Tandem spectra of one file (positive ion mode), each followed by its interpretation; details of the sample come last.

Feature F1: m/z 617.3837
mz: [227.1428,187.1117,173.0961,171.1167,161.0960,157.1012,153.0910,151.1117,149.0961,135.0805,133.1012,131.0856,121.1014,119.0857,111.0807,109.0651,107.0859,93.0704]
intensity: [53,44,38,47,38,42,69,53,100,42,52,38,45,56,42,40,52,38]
ann: ["C16H19O+","C13H15O+","C12H13O+","C13H15+","C11H13O+","C12H13+","C9H13O2+","C10H15O+",null,null,null,"C10H11+",null,"C9H11+","C7H11O+","C7H9O+","C8H11+","C7H9+"]
Call: C39H53O6+ fits the precursor and fragments; [M+H]+ of C39H52O6. Structure not assigned. RT = 618 s

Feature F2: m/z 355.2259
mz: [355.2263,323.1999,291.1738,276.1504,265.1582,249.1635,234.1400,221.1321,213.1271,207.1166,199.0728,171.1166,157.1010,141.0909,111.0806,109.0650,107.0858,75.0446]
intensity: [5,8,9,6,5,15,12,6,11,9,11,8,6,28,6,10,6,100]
ann: ["C23H31O3+ (precursor)",null,"C21H23O+",null,"C19H21O+","C19H21+","C18H18+•","C17H17+","C15H17O+","C16H15+",null,"C13H15+","C12H13+","C8H13O2+","C7H11O+","C7H9O+","C8H11+","C3H7O2+"]
Call: Ion formula C23H31O3+; adduct and structure open. Confidence 0.97. RT = 623 s

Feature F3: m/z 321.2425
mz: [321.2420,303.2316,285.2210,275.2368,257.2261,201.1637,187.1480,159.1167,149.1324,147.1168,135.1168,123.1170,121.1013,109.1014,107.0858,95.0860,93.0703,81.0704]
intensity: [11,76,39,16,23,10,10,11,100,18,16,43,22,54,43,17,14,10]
ann: ["C20H33O3+ (precursor)","C20H31O2+","C20H29O+","C19H31O+","C19H29+","C15H21+","C14H19+","C12H15+","C11H17+","C11H15+","C10H15+","C9H15+",null,"C8H13+","C8H11+","C7H11+","C7H9+","C6H9+"]
Call: Ion formula C20H33O3+; adduct and structure open. Class: Prenol lipids. Confidence 1.00. RT = 615 s

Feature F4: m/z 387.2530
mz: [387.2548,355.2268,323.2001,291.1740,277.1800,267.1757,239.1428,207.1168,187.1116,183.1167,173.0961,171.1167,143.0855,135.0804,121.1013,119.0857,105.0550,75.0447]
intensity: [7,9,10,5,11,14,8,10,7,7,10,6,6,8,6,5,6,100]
ann: ["C24H35O4+ (precursor)","C23H31O3+","C22H27O2+","C21H23O+","C17H25O3+",null,"C17H19O+","C16H15+","C13H15O+","C14H15+","C12H13O+","C13H15+","C11H11+",null,null,"C9H11+","C4H9O3+","C3H7O2+"]
Call: Ion formula C24H35O4+; adduct and structure open. Confidence 0.97. RT = 610 s

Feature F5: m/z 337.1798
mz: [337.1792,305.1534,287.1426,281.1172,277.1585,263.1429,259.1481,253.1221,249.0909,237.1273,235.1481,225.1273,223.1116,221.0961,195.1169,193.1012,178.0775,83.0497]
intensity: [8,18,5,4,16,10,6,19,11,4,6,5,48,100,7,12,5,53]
ann: ["C22H25O3+ (precursor)","C21H21O2+","C21H19O+",null,"C20H21O+","C19H19O+","C20H19+","C17H17O2+","C17H13O2+","C17H17O+","C18H19+","C16H17O+","C16H15O+","C16H13O+","C15H15+","C15H13+",null,"C5H7O+"]
Call: Ion formula C22H25O3+; adduct and structure open. Confidence 0.96. RT = 614 s

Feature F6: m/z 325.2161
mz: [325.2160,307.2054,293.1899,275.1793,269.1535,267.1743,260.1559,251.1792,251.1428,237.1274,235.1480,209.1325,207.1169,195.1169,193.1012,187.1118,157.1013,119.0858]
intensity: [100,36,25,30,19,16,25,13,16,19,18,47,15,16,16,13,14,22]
ann: ["C22H29O2+ (precursor)","C22H27O+","C21H25O+","C21H23+","C18H21O2+","C19H23O+","C20H20+•","C19H23+","C18H19O+","C17H17O+","C18H19+","C16H17+","C16H15+","C15H15+","C15H13+","C13H15O+","C12H13+","C9H11+"]
Call: Ion formula C22H29O2+; adduct and structure open. Confidence 1.00. RT = 618 s

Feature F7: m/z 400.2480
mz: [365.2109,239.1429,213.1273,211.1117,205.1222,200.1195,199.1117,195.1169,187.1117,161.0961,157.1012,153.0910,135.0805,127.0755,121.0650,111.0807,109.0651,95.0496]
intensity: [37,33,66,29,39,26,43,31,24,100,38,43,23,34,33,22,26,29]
ann: ["C24H29O3+","C17H19O+","C15H17O+","C15H15O+","C13H17O2+","C14H16O+•","C14H15O+","C15H15+","C13H15O+","C11H13O+","C12H13+","C9H13O2+",null,"C7H11O2+","C8H9O+","C7H11O+","C7H9O+","C6H7O+"]
Call: Likely formula C24H30O4 ([M+NH4]+, ion C24H34NO4+). Confidence 0.94. RT = 605 s

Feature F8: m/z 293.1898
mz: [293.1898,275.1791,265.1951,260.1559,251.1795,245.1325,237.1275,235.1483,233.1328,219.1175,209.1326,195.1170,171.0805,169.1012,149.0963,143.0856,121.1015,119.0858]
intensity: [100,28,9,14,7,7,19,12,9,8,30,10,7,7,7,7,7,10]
ann: ["C21H25O+ (precursor)","C21H23+","C20H25+","C20H20+•","C19H23+","C19H17+","C17H17O+","C18H19+","C18H17+","C17H15+","C16H17+","C15H15+","C12H11O+","C13H13+",null,"C11H11+",null,"C9H11+"]
Call: Ion formula C21H25O+; adduct and structure open. Confidence 0.91. RT = 619 s

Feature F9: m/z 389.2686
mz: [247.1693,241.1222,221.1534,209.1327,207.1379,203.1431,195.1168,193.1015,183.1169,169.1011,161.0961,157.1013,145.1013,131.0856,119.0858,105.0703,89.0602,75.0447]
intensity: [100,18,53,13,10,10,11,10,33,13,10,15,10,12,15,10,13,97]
ann: ["C16H23O2+",null,"C14H21O2+","C16H17+","C13H19O2+","C14H19O+","C15H15+","C15H13+","C14H15+","C13H13+","C11H13O+","C12H13+",null,"C10H11+","C9H11+","C8H9+",null,"C3H7O2+"]
Call: Ion formula C24H37O4+; adduct and structure open. Confidence 0.95. RT = 619 s

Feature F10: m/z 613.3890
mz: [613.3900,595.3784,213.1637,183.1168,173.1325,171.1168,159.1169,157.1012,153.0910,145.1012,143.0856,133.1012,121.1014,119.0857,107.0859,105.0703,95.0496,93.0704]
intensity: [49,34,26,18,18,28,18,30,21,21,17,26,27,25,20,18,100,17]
ann: ["C40H53O5+ (precursor)","C40H51O4+","C16H21+","C14H15+","C13H17+","C13H15+","C12H15+","C12H13+","C9H13O2+",null,"C11H11+",null,null,"C9H11+","C8H11+","C8H9+","C6H7O+","C7H9+"]
Call: Likely formula C40H52O5 ([M+H]+, ion C40H53O5+). Confidence 0.85. RT = 619 s

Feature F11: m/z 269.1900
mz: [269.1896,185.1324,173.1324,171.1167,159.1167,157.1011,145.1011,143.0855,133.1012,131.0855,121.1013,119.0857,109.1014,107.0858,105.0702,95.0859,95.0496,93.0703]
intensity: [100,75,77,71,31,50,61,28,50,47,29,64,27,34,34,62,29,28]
ann: ["C19H25O+ (precursor)","C14H17+","C13H17+","C13H15+","C12H15+","C12H13+",null,"C11H11+",null,"C10H11+",null,"C9H11+","C8H13+","C8H11+","C8H9+","C7H11+","C6H7O+","C7H9+"]
Call: Ion formula C19H25O+; adduct and structure open. Confidence 1.00. RT = 604 s

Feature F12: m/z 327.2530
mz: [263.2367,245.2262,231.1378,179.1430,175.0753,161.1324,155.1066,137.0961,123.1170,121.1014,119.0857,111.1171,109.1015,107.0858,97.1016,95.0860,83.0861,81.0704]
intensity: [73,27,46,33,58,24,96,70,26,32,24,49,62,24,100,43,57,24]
ann: ["C18H31O+","C18H29+",null,"C12H19O+",null,"C12H17+","C9H15O2+","C9H13O+","C9H15+",null,"C9H11+","C8H15+","C8H13+","C8H11+","C7H13+","C7H11+","C6H11+","C6H9+"]
Call: Likely formula C19H34O4 ([M+H]+, ion C19H35O4+). Confidence 0.77. RT = 611 s

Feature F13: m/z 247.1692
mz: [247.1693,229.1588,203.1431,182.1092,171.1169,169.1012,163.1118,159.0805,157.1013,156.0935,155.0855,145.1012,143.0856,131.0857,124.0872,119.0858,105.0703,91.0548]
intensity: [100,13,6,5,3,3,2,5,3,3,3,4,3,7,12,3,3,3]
ann: ["C16H23O2+ (precursor)","C16H21O+","C14H19O+","C14H14+•","C13H15+","C13H13+","C11H15O+","C11H11O+","C12H13+","C12H12+•",null,null,"C11H11+","C10H11+",null,"C9H11+","C8H9+","C7H7+"]
Call: Ion formula C16H23O2+; adduct and structure open. Confidence 0.99. RT = 613 s

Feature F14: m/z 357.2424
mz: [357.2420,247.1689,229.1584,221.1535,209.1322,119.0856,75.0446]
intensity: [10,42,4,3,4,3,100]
ann: ["C23H33O3+ (precursor)","C16H23O2+",null,null,"C16H17+",null,"C3H7O2+"]
Call: Ion formula C23H33O3+; adduct and structure open. Confidence 0.97. RT = 611 s

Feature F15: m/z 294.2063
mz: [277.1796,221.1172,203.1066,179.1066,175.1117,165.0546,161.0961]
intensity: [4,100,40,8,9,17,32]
ann: [null,"C13H17O3+",null,"C11H15O2+","C12H15O+","C9H9O3+","C11H13O+"]
Call: Ion formula C17H28NO3+; adduct and structure open. Class: Benzene and substituted derivatives. Confidence 1.00. RT = 624 s

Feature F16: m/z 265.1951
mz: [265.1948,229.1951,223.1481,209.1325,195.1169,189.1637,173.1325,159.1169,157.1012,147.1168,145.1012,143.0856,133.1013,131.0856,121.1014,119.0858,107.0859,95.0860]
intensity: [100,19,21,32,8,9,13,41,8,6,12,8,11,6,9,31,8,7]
ann: ["C20H25+ (precursor)",null,"C17H19+","C16H17+","C15H15+","C14H21+","C13H17+","C12H15+","C12H13+","C11H15+",null,"C11H11+",null,"C10H11+",null,"C9H11+","C8H11+","C7H11+"]
Call: Ion formula C20H25+; adduct and structure open. Confidence 1.00. RT = 617 s

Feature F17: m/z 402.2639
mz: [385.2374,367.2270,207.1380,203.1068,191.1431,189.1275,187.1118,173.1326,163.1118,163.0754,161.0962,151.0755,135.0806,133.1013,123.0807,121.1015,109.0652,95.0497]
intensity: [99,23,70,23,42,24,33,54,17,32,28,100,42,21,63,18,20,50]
ann: ["C24H33O4+","C24H31O3+","C13H19O2+","C13H15O2+","C13H19O+","C13H17O+","C13H15O+","C13H17+","C11H15O+","C10H11O2+","C11H13O+","C9H11O2+",null,null,null,null,"C7H9O+","C6H7O+"]
Call: Ion formula C24H36NO4+; adduct and structure open. Confidence 1.00. RT = 616 s

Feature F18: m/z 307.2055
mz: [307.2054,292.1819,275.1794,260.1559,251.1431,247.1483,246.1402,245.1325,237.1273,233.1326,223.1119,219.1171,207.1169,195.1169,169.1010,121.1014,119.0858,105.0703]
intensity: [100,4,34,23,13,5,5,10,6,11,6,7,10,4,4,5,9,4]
ann: ["C22H27O+ (precursor)","C21H24O+•","C21H23+","C20H20+•","C18H19O+","C19H19+","C19H18+•","C19H17+","C17H17O+","C18H17+","C16H15O+","C17H15+","C16H15+","C15H15+","C13H13+",null,"C9H11+","C8H9+"]
Call: Tentative composition C22H27O+. Confidence 0.75. RT = 612 s

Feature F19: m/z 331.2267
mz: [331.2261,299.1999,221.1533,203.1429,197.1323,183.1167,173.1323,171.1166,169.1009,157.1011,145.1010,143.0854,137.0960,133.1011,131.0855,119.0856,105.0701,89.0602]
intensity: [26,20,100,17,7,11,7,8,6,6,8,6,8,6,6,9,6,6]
ann: ["C21H31O3+ (precursor)",null,"C14H21O2+","C14H19O+","C15H17+","C14H15+","C13H17+","C13H15+","C13H13+","C12H13+",null,"C11H11+","C9H13O+",null,"C10H11+","C9H11+","C8H9+",null]
Call: Ion formula C21H31O3+; adduct and structure open. Confidence 1.00. RT = 603 s

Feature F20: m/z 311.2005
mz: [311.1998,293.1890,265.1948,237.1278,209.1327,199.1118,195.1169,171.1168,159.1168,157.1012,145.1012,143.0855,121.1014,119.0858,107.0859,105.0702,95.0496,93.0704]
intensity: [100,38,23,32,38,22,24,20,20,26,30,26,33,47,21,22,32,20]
ann: ["C21H27O2+ (precursor)",null,"C20H25+","C17H17O+","C16H17+","C14H15O+","C15H15+","C13H15+","C12H15+","C12H13+",null,"C11H11+",null,"C9H11+","C8H11+","C8H9+","C6H7O+","C7H9+"]
Call: Ion formula C21H27O2+; adduct and structure open. Confidence 1.00. RT = 612 s

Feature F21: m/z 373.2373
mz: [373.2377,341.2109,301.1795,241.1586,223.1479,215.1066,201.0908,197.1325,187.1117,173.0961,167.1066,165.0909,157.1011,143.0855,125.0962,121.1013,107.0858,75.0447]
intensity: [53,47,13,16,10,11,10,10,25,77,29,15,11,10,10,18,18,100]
ann: ["C23H33O4+ (precursor)","C22H29O3+","C19H25O3+","C17H21O+","C17H19+","C14H15O2+","C13H13O2+","C15H17+","C13H15O+","C12H13O+","C10H15O2+","C10H13O2+","C12H13+","C11H11+","C8H13O+",null,"C8H11+","C3H7O2+"]
Call: Ion formula C23H33O4+; adduct and structure open. Confidence 1.00. RT = 606 s

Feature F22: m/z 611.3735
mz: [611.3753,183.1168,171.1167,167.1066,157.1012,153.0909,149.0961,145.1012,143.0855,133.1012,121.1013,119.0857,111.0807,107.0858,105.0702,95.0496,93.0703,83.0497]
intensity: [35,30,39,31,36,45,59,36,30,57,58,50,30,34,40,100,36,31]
ann: ["C40H51O5+ (precursor)","C14H15+","C13H15+",null,"C12H13+",null,null,null,"C11H11+",null,null,"C9H11+","C7H11O+","C8H11+","C8H9+","C6H7O+","C7H9+","C5H7O+"]
Call: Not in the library, but it fragments like Astaxanthin (CC(C=CC=C(C)C=CC1C(C)C(=O)C(=O)CC1(C)C)=CC=CC=C(C)C=CC=C(C)C=CC1C(C)C(=O)C(=O)CC1(C)C) offset by +13.9793 = +O -H2. So [M+H]+ of C40H50O5. The scaffold is a hypothesis. RT = 604 s

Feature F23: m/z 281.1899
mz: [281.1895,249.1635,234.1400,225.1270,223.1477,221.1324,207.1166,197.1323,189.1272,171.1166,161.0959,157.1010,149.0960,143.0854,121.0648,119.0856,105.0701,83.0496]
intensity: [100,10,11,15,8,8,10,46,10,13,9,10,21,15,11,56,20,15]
ann: ["C20H25O+ (precursor)","C19H21+","C18H18+•","C16H17O+","C17H19+","C17H17+","C16H15+","C15H17+","C13H17O+","C13H15+","C11H13O+","C12H13+",null,"C11H11+","C8H9O+","C9H11+","C8H9+","C5H7O+"]
Call: Ion formula C20H25O+; adduct and structure open. Confidence 1.00. RT = 625 s

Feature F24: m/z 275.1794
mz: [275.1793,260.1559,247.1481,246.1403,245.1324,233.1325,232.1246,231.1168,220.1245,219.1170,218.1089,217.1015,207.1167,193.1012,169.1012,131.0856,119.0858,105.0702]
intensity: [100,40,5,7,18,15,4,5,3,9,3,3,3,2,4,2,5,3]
ann: ["C21H23+ (precursor)","C20H20+•","C19H19+","C19H18+•","C19H17+","C18H17+","C18H16+•","C18H15+",null,"C17H15+",null,"C17H13+","C16H15+","C15H13+","C13H13+","C10H11+","C9H11+","C8H9+"]
Call: Tentative composition C21H23+. This ion alone may not settle the call. Confidence 0.87. RT = 616 s

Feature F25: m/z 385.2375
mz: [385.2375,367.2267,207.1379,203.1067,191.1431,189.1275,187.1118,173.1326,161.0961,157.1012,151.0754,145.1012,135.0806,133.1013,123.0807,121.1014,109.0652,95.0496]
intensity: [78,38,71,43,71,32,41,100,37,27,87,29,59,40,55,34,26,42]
ann: ["C24H33O4+ (precursor)","C24H31O3+","C13H19O2+","C13H15O2+","C13H19O+","C13H17O+","C13H15O+","C13H17+","C11H13O+","C12H13+","C9H11O2+",null,null,null,null,null,"C7H9O+","C6H7O+"]
Call: Ion formula C24H33O4+; adduct and structure open. Class: Steroids and steroid derivatives. Confidence 1.00. RT = 615 s

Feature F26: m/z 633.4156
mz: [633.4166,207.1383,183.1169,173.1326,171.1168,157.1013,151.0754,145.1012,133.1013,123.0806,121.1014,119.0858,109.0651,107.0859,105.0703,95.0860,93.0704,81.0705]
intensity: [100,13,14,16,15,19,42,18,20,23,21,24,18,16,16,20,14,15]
ann: ["C40H57O6+ (precursor)","C13H19O2+","C14H15+","C13H17+","C13H15+","C12H13+","C9H11O2+",null,null,null,null,"C9H11+","C7H9O+","C8H11+","C8H9+","C7H11+","C7H9+","C6H9+"]
Call: Tentative composition C40H57O6+. Confidence 0.64. RT = 617 s

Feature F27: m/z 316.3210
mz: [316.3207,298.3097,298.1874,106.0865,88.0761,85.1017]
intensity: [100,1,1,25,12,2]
ann: ["C19H42NO2+ (precursor)",null,null,null,null,"C6H13+"]
Call: Ion formula C19H42NO2+; adduct and structure open. Confidence 1.00. RT = 603 s

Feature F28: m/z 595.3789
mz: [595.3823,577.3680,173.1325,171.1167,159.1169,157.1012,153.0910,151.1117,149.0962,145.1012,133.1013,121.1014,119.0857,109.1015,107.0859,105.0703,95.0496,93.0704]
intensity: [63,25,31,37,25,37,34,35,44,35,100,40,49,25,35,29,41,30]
ann: ["C40H51O4+ (precursor)","C40H49O3+","C13H17+","C13H15+","C12H15+","C12H13+","C9H13O2+","C10H15O+",null,null,null,null,"C9H11+","C8H13+","C8H11+","C8H9+","C6H7O+","C7H9+"]
Call: Tentative composition C40H51O4+. Confidence 0.88. RT = 608 s

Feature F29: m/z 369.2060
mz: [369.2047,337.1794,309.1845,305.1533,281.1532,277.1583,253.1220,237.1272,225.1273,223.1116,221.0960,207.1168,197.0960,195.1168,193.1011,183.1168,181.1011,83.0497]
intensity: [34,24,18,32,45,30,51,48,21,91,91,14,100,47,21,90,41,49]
ann: ["C23H29O4+ (precursor)","C22H25O3+","C21H25O2+","C21H21O2+","C19H21O2+","C20H21O+","C17H17O2+","C17H17O+","C16H17O+","C16H15O+","C16H13O+","C16H15+","C14H13O+","C15H15+","C15H13+","C14H15+","C14H13+","C5H7O+"]
Call: Ion formula C23H29O4+; adduct and structure open. Confidence 0.99. RT = 614 s

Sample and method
Species named by the depositors: Bacillariophyta
MS platform: Q Exactive
Preparation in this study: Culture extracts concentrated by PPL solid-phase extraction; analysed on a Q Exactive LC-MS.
Sample: extract: PPL solid-phase extraction
Data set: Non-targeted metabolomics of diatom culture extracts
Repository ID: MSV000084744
